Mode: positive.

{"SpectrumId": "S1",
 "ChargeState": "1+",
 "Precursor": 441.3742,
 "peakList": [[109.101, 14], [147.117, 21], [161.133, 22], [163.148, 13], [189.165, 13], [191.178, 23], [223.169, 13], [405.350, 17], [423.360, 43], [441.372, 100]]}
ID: The ion is C30H49O2+. Confidence 0.99. Elutes at 13.2 min.
Peak assignments: 441.372: C30H49O2+ precursor; 423.360: C30H47O+; 405.350: C30H45+; 223.169: C14H23O2+; 191.178: C14H23+; 189.165: C14H21+; 163.148: C12H19+; 161.133: C12H17+; 147.117: C11H15+; 109.101: C8H13+

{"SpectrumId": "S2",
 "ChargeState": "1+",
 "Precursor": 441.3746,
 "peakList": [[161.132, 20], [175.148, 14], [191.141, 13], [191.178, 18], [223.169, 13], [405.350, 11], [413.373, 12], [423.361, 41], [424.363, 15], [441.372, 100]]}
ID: The ion is C30H49O2+. Confidence 1.00. Elutes at 13.2 min.
Peak assignments: 441.372: C30H49O2+ precursor; 423.361: C30H47O+; 413.373: C29H49O+; 405.350: C30H45+; 223.169: C14H23O2+; 191.178: C14H23+; 191.141: C13H19O+; 175.148: C13H19+; 161.132: C12H17+

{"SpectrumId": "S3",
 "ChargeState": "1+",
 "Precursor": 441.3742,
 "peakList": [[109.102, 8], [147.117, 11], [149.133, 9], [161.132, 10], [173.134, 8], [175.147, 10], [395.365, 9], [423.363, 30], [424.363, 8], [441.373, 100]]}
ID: The ion is C30H49O2+. Confidence 1.00. Elutes at 13.3 min.
Peak assignments: 441.373: C30H49O2+ precursor; 423.363: C30H47O+; 395.365: C29H47+; 175.147: C13H19+; 173.134: C13H17+; 161.132: C12H17+; 149.133: C11H17+; 147.117: C11H15+; 109.102: C8H13+

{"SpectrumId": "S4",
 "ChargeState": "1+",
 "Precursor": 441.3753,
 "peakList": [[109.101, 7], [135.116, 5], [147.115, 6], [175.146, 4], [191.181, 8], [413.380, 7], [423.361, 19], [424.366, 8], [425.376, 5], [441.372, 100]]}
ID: The ion is C30H49O2+. Confidence 1.00. Elutes at 13.3 min.
Peak assignments: 441.372: C30H49O2+ precursor; 423.361: C30H47O+; 413.380: C29H49O+; 191.181: C14H23+; 175.146: C13H19+; 147.115: C11H15+; 135.116: C10H15+; 109.101: C8H13+

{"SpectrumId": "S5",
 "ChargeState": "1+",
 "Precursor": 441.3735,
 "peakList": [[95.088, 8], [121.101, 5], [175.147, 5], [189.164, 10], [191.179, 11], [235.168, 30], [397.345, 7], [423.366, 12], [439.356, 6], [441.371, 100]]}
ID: Likely formula C30H48O2 ([M+H]+, ion C30H49O2+). Confidence 0.91. Elutes at 13.5 min.
Peak assignments: 441.371: C30H49O2+ precursor; 423.366: C30H47O+; 397.345: C28H45O+; 235.168: C15H23O2+; 191.179: C14H23+; 189.164: C14H21+; 175.147: C13H19+; 121.101: C9H13+

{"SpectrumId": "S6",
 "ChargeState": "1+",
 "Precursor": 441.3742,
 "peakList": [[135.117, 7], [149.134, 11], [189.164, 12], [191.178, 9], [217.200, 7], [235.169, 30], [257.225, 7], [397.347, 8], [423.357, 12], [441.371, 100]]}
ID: Likely formula C30H48O2 ([M+H]+, ion C30H49O2+). Likely class: Prenol lipids. Confidence 0.93. Elutes at 13.5 min.
Peak assignments: 441.371: C30H49O2+ precursor; 423.357: C30H47O+; 397.347: C28H45O+; 257.225: C19H29+; 235.169: C15H23O2+; 191.178: C14H23+; 189.164: C14H21+; 149.134: C11H17+; 135.117: C10H15+

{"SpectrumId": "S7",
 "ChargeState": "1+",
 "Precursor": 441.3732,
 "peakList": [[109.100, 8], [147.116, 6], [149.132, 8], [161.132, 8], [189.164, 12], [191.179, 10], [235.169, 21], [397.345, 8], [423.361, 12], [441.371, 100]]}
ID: The ion is C30H49O2+. Confidence 1.00. Elutes at 13.6 min.
Peak assignments: 441.371: C30H49O2+ precursor; 423.361: C30H47O+; 397.345: C28H45O+; 235.169: C15H23O2+; 191.179: C14H23+; 189.164: C14H21+; 161.132: C12H17+; 149.132: C11H17+; 147.116: C11H15+; 109.100: C8H13+

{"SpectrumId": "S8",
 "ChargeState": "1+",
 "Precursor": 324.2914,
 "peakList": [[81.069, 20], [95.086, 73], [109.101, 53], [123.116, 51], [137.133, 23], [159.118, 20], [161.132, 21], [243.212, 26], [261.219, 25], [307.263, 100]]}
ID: Likely formula C20H34O2 ([M+NH4]+, ion C20H38NO2+). Confidence 0.94. Elutes at 13.6 min.
Peak assignments: 307.263: C20H35O2+; 261.219: C18H29O+; 243.212: C18H27+; 161.132: C12H17+; 159.118: C12H15+; 137.133: C10H17+; 123.116: C9H15+; 109.101: C8H13+; 95.086: C7H11+; 81.069: C6H9+

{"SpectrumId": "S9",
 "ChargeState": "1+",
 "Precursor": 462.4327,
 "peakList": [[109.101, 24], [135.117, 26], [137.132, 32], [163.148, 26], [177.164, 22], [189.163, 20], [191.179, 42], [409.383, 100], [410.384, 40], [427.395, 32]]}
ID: Likely formula C30H52O2 ([M+NH4]+, ion C30H56NO2+). Confidence 0.95. Elutes at 13.7 min.
Peak assignments: 427.395: C30H51O+; 409.383: C30H49+; 191.179: C14H23+; 189.163: C14H21+; 177.164: C13H21+; 163.148: C12H19+; 137.132: C10H17+; 135.117: C10H15+; 109.101: C8H13+

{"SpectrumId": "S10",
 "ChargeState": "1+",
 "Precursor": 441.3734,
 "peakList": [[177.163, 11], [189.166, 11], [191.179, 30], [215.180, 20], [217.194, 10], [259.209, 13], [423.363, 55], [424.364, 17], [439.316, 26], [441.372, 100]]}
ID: The ion is C30H49O2+. Confidence 1.00. Elutes at 13.8 min.
Peak assignments: 441.372: C30H49O2+ precursor; 423.363: C30H47O+; 217.194: C16H25+; 215.180: C16H23+; 191.179: C14H23+; 177.163: C13H21+

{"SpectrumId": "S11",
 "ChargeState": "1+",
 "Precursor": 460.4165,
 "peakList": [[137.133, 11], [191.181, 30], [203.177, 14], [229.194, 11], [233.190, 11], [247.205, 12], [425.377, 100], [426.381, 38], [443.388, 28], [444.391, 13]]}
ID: The ion is C30H54NO2+. Confidence 1.00. Elutes at 14.0 min.
Peak assignments: 443.388: C30H51O2+; 425.377: C30H49O+; 247.205: C17H27O+; 233.190: C16H25O+; 229.194: C17H25+; 203.177: C15H23+; 191.181: C14H23+; 137.133: C10H17+

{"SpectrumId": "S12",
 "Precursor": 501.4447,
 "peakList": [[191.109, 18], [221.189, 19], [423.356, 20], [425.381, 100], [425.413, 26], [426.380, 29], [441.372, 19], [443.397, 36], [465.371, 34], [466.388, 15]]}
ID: No annotation. Elutes at 14.0 min.

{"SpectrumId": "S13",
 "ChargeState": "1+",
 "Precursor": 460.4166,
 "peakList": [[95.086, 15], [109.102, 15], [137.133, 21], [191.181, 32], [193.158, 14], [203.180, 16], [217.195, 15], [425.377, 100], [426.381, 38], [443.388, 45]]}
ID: Likely formula C30H50O2 ([M+NH4]+, ion C30H54NO2+). Confidence 0.95. Elutes at 14.0 min.
Peak assignments: 443.388: C30H51O2+; 425.377: C30H49O+; 217.195: C16H25+; 203.180: C15H23+; 193.158: C13H21O+; 191.181: C14H23+; 137.133: C10H17+; 109.102: C8H13+; 95.086: C7H11+

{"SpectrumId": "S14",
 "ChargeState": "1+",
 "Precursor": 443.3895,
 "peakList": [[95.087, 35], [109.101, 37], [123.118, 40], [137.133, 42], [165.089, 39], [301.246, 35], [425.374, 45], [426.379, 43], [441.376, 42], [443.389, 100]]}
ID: The ion is C30H51O2+. Confidence 1.00. Elutes at 14.0 min.
Chance of each structure for C30H50O2 [M+H]+: Betulin, C=C(C)C1CCC2(CO)CCC3(C)C(CCC4C5(C)CCC(O)C(C)(C)C5CCC43C)C12 (6%); Sophoradiol, CC1(C)CC(O)C2(C)CCC3(C)C(=CCC4C5(C)CCC(O)C(C)(C)C5CCC43C)C2C1 (4%); none of these (90%)
Peak assignments: 443.389: C30H51O2+ precursor; 425.374: C30H49O+; 165.089: C10H13O2+; 137.133: C10H17+; 123.118: C9H15+; 109.101: C8H13+; 95.087: C7H11+

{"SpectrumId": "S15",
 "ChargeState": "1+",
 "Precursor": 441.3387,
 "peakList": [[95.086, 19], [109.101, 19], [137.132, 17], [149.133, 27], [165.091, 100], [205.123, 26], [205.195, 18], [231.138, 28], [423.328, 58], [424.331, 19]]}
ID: Likely formula C29H44O3 ([M+H]+, ion C29H45O3+). Confidence 0.77. Elutes at 14.1 min.
Chance of each structure for C29H44O3 [M+H]+: Vatiquinone, CC(C)=CCCC(C)=CCCC(C)=CCCC(C)(O)CCC1=C(C)C(=O)C(C)=C(C)C1=O (18%); 13'-hydroxy-alpha-tocotrienol, CC(=CCCC(C)=CCCC(C)=CCCC1(C)CCc2c(C)c(O)c(C)c(C)c2O1)CO (6%); none of these (76%)
Peak assignments: 423.328: C29H43O2+; 231.138: C15H19O2+; 205.195: C15H25+; 205.123: C13H17O2+; 165.091: C10H13O2+; 149.133: C11H17+; 137.132: C10H17+; 109.101: C8H13+; 95.086: C7H11+

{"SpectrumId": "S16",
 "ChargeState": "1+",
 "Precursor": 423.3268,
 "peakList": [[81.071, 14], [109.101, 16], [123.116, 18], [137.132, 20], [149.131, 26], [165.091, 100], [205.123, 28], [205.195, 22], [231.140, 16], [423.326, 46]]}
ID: The ion is C29H43O2+. Confidence 0.95. Elutes at 14.1 min.
Chance of each structure for C29H44O3 [M+H-H2O]+: Vatiquinone, CC(C)=CCCC(C)=CCCC(C)=CCCC(C)(O)CCC1=C(C)C(=O)C(C)=C(C)C1=O (30%); none of these (70%)
Peak assignments: 423.326: C29H43O2+ precursor; 231.140: C15H19O2+; 205.195: C15H25+; 205.123: C13H17O2+; 165.091: C10H13O2+; 149.131: C11H17+; 137.132: C10H17+; 123.116: C9H15+; 109.101: C8H13+; 81.071: C6H9+

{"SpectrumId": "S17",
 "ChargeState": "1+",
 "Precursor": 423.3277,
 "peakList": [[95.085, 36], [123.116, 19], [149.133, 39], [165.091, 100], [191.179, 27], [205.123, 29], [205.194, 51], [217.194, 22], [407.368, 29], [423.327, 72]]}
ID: The ion is C29H43O2+. Confidence 0.95. Elutes at 14.1 min.
Chance of each structure for C29H44O3 [M+H-H2O]+: Vatiquinone, CC(C)=CCCC(C)=CCCC(C)=CCCC(C)(O)CCC1=C(C)C(=O)C(C)=C(C)C1=O (30%); none of these (70%)
Peak assignments: 423.327: C29H43O2+ precursor; 217.194: C16H25+; 205.194: C15H25+; 205.123: C13H17O2+; 191.179: C14H23+; 165.091: C10H13O2+; 149.133: C11H17+; 123.116: C9H15+; 95.085: C7H11+

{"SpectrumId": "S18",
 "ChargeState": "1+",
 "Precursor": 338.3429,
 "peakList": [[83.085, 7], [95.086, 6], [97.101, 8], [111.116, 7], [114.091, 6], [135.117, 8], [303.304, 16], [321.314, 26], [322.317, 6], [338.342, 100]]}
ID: The ion is C22H44NO+. Confidence 1.00. Elutes at 14.2 min.
Peak assignments: 338.342: C22H44NO+ precursor; 321.314: C22H41O+; 303.304: C22H39+; 135.117: C10H15+; 114.091: C6H12NO+; 111.116: C8H15+; 97.101: C7H13+; 95.086: C7H11+; 83.085: C6H11+

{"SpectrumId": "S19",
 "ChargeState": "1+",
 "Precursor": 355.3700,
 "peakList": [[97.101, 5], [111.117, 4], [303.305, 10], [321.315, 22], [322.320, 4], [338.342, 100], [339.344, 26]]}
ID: Tentative composition C22H47N2O+. Confidence 0.81. Elutes at 14.2 min.
Peak assignments: 338.342: C22H44NO+; 111.117: C8H15+; 97.101: C7H13+

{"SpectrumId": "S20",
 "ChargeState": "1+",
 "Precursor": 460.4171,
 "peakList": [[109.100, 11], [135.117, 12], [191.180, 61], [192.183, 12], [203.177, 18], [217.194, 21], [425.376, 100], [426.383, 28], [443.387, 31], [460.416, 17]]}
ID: Likely formula C30H50O2 ([M+NH4]+, ion C30H54NO2+). Confidence 0.96. Elutes at 14.2 min.
Peak assignments: 460.416: C30H54NO2+ precursor; 443.387: C30H51O2+; 425.376: C30H49O+; 217.194: C16H25+; 203.177: C15H23+; 191.180: C14H23+; 135.117: C10H15+; 109.100: C8H13+

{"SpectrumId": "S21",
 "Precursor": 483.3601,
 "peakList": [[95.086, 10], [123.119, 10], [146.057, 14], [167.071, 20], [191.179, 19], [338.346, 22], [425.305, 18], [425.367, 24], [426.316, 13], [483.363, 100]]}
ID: No annotation. Elutes at 14.2 min.

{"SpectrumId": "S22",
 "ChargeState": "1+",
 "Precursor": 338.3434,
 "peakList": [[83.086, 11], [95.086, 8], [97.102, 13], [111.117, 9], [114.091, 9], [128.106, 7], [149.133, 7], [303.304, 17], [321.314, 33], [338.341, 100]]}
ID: The ion is C22H44NO+. Likely class: Fatty Acyls. Confidence 1.00. Elutes at 14.2 min.
Peak assignments: 338.341: C22H44NO+ precursor; 321.314: C22H41O+; 303.304: C22H39+; 149.133: C11H17+; 128.106: C7H14NO+; 114.091: C6H12NO+; 111.117: C8H15+; 97.102: C7H13+; 95.086: C7H11+; 83.086: C6H11+

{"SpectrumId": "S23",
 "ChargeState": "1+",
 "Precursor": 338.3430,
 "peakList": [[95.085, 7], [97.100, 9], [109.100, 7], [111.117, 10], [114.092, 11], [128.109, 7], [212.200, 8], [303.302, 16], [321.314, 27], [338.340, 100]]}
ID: The ion is C22H44NO+. Likely class: Fatty Acyls. Confidence 1.00. Elutes at 14.3 min.
Peak assignments: 338.340: C22H44NO+ precursor; 321.314: C22H41O+; 303.302: C22H39+; 212.200: C13H26NO+; 128.109: C7H14NO+; 114.092: C6H12NO+; 111.117: C8H15+; 109.100: C8H13+; 97.100: C7H13+; 95.085: C7H11+

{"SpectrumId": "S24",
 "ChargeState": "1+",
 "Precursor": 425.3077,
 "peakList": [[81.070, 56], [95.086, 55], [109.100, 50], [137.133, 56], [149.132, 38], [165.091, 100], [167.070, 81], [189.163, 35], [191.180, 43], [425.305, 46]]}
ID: The ion is C28H41O3+. Likely class: Prenol lipids. Confidence 1.00. Elutes at 14.3 min.
Chance of each structure for C28H40O3 [M+H]+: COC1=CC(=O)C(C)=C(CC=C(C)CCC=C(C)CCC=C(C)CCC=C(C)C)C1=O (26%); none of these (74%)
Peak assignments: 425.305: C28H41O3+ precursor; 191.180: C14H23+; 189.163: C14H21+; 167.070: C9H11O3+; 165.091: C10H13O2+; 149.132: C11H17+; 137.133: C10H17+; 109.100: C8H13+; 95.086: C7H11+; 81.070: C6H9+

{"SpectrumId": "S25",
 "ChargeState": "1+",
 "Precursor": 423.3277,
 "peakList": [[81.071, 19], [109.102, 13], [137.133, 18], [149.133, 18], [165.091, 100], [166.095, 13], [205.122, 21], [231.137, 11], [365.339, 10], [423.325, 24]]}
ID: The ion is C29H43O2+. Confidence 1.00. Elutes at 14.3 min.
Chance of each structure: Vatiquinone, CC(C)=CCCC(C)=CCCC(C)=CCCC(C)(O)CCC1=C(C)C(=O)C(C)=C(C)C1=O as [M+H-H2O]+ (30%); CC(C)=CCCC(C)=CC=CC(C)=CCCC1(C)CCc2c(C)c(O)c(C)c(C)c2O1 as [M+H]+ (10%); none of these (60%)
Peak assignments: 423.325: C29H43O2+ precursor; 231.137: C15H19O2+; 205.122: C13H17O2+; 165.091: C10H13O2+; 149.133: C11H17+; 137.133: C10H17+; 109.102: C8H13+; 81.071: C6H9+

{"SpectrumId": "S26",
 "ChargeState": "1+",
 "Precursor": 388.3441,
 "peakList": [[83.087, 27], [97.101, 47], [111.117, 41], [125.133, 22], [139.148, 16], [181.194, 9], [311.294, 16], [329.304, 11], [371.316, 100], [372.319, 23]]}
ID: Likely formula C22H42O4 ([M+NH4]+, ion C22H46NO4+). Confidence 0.99. Elutes at 14.4 min.
Peak assignments: 371.316: C22H43O4+; 329.304: C20H41O3+; 311.294: C20H39O2+; 181.194: C13H25+; 139.148: C10H19+; 125.133: C9H17+; 111.117: C8H15+; 97.101: C7H13+; 83.087: C6H11+

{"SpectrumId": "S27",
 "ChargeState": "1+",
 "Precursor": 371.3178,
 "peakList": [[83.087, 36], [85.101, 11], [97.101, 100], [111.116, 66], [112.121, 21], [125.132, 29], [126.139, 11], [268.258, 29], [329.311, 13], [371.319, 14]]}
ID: Likely formula C22H42O4 ([M+H]+, ion C22H43O4+). Confidence 0.94. Elutes at 14.4 min.
Peak assignments: 371.319: C22H43O4+ precursor; 125.132: C9H17+; 111.116: C8H15+; 97.101: C7H13+; 85.101: C6H13+; 83.087: C6H11+

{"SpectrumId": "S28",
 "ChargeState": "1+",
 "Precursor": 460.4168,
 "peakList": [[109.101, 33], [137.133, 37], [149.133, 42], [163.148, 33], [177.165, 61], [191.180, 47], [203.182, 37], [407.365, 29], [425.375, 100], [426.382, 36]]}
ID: Likely formula C30H50O2 ([M+NH4]+, ion C30H54NO2+). Confidence 0.95. Elutes at 14.5 min.
Chance of each structure for C30H50O2 [M+NH4]+: diepoxysqualene, CC(=CCCC=C(C)CCC=C(C)CCC1OC1(C)C)CCC=C(C)CCC1OC1(C)C (10%); CC(=CCCC=C(C)CCC1OC1(C)C)CCC=C(C)CCC=C(C)CCC1OC1(C)C (4%); Lup-20(29)-ene-2alpha,3beta-diol, C=C(C)C1CCC2(C)CCC3(C)C(CCC4C5(C)CC(O)C(O)C(C)(C)C5CCC43C)C12 (3%); none of these (83%)
Peak assignments: 425.375: C30H49O+; 407.365: C30H47+; 191.180: C14H23+; 177.165: C13H21+; 163.148: C12H19+; 149.133: C11H17+; 137.133: C10H17+; 109.101: C8H13+

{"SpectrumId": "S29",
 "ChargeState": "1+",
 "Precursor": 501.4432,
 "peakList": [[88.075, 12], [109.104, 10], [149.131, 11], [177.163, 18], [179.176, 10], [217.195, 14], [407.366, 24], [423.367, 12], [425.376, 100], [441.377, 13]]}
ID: The ion is C32H57N2O2+. Another ion of the same compound would help confirm this. Confidence 0.94. Elutes at 14.5 min.
Peak assignments: 441.377: C30H49O2+; 425.376: C30H49O+; 217.195: C16H25+; 177.163: C13H21+; 149.131: C11H17+; 88.075: C4H10NO+

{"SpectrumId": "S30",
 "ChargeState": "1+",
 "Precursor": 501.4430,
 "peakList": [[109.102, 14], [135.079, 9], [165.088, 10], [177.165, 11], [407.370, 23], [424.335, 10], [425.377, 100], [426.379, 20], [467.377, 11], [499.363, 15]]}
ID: The ion is C32H57N2O2+. Another ion of the same compound would help confirm this. Confidence 0.97. Elutes at 14.5 min.
Peak assignments: 425.377: C30H49O+; 407.370: C30H47+; 177.165: C13H21+; 135.079: C9H11O+; 109.102: C8H13+

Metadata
Instrument: Maxis II q-TOF
Preparation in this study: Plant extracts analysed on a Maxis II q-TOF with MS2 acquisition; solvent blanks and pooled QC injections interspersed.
Sample metadata: run type: pooled QC
Title: Various plant parts
Keywords: Euphorbia, LC-MS
